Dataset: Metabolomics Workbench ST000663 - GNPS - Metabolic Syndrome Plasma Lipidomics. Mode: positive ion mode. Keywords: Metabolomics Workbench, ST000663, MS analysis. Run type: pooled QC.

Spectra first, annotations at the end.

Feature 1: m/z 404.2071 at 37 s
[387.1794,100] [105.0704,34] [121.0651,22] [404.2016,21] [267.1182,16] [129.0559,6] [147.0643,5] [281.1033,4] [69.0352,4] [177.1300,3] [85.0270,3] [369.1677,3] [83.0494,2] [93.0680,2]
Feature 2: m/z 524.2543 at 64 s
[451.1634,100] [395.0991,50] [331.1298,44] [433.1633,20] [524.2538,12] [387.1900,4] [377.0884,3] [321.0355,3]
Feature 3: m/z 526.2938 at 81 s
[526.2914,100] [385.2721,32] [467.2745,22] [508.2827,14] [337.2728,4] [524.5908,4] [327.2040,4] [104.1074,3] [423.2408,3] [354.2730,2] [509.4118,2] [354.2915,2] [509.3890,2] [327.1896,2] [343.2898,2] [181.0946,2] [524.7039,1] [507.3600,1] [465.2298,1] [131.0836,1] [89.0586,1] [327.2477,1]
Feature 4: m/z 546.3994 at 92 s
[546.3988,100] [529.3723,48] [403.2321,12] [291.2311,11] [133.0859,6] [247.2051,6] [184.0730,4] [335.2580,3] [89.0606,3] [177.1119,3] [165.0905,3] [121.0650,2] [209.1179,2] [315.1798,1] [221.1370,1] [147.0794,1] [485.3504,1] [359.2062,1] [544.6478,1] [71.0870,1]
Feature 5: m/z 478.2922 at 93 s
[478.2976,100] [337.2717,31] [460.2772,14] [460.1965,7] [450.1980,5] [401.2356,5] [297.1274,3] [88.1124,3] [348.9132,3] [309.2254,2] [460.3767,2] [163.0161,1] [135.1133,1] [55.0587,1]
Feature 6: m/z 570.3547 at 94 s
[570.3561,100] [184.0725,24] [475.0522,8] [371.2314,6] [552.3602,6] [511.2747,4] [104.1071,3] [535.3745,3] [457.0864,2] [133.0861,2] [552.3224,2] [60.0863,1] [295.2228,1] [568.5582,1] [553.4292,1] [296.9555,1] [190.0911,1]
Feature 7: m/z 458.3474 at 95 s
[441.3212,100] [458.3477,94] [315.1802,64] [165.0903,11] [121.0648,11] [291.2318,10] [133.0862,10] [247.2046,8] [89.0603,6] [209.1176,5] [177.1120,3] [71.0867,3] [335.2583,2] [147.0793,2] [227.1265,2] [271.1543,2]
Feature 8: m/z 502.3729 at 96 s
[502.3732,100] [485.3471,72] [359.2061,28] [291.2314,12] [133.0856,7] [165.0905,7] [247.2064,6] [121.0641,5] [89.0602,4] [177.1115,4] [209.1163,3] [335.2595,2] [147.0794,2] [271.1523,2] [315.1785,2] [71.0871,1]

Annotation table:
1 (404.2071): C22H30NO6+; most likely C22H26O6 as [M+NH4]+. No structure assigned.
Structure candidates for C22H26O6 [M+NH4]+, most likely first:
Cc1ccc(C2OC3COC(c4ccc(C)cc4)OC3C(C(O)CO)O2)cc1, p=0.47
Cc1cccc(C2OC3COC(c4cccc(C)c4)OC3C(C(O)CO)O2)c1, p=0.06
Cc1ccccc1C1OC2COC(c3ccccc3C)OC2C(C(O)CO)O1, p=0.05
Cc1ccc(C2OCC(C3OC(c4ccc(C)cc4)OC3C(O)CO)O2)cc1, p=0.04
something else, p=0.38
2 (524.2543): Not annotated.
3 (526.2938): Main product ions: 508.2827 C27H43NO6P+, 337.2728 C21H37O3+. lysophosphatidylethanolamine; LPE 22:6; C27H44NO7P; [M+H]+.
4 (546.3994): Fragment formulas: 529.3723 C29H53O8+, 403.2321 C20H35O8+, 291.2311 C19H31O2+. C29H56NO8+; most likely C29H52O8 as [M+NH4]+. No structure assigned. Confidence 0.99.
Structure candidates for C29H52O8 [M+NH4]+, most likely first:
CCCCCCC(C)(C)c1ccc(OCCOCCOCCOCCOCCOCCOCCO)cc1, p=0.31
CCCCCCCCCc1ccc(OCCOCCOCCOCCOCCOCCOCCO)cc1, p=0.15
CCC(C)CCC(CC)c1ccc(OCCOCCOCCOCCOCCOCCOCCO)cc1, p=0.05
CC(C)CCCCCCc1ccc(OCCOCCOCCOCCOCCOCCOCCO)cc1, p=0.04
something else, p=0.45
5 (478.2922): Peaks explained: 163.0161 C5H8O4P+, 88.1124 C5H14N+. LPE 18:2, C23H44NO7P, [M+H]+; lysophosphatidylethanolamine by its class-specific fragments.
6 (570.3547): Peaks explained: 184.0725 C5H15NO4P+, 104.1071 C5H14NO+. Lipid: LPC 22:5 (C30H52NO7P, [M+H]+).
7 (458.3474): Peaks explained: 441.3212 C25H45O6+, 315.1802 C16H27O6+, 247.2046 C17H27O+, 209.1176 C12H17O3+, 165.0903 C10H13O2+, 121.0648 C8H9O+. C25H48NO6+; most likely C25H44O6 as [M+NH4]+. No structure assigned. Likely class: Benzene and substituted derivatives. Confidence 0.99.
Structure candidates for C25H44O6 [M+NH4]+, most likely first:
CCCCCCC(C)(C)c1ccc(OCCOCCOCCOCCOCCO)cc1, p=0.50
CCCCCCCCCc1ccc(OCCOCCOCCOCCOCCO)cc1, p=0.06
CCC(C)CCC(CC)c1ccc(OCCOCCOCCOCCOCCO)cc1, p=0.04
CCCCCC(C)(CC)c1ccc(OCCOCCOCCOCCOCCO)cc1, p=0.04
something else, p=0.36
8 (502.3729): C27H52NO7+; most likely C27H48O7 as [M+NH4]+. No structure assigned. Likely class: Benzene and substituted derivatives.
Structure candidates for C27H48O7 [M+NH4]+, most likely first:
CCCCCCC(C)(C)c1ccc(OCCOCCOCCOCCOCCOCCO)cc1, p=0.13
CCCCCCCCCc1ccc(OCCOCCOCCOCCOCCOCCO)cc1, p=0.12
something else, p=0.75
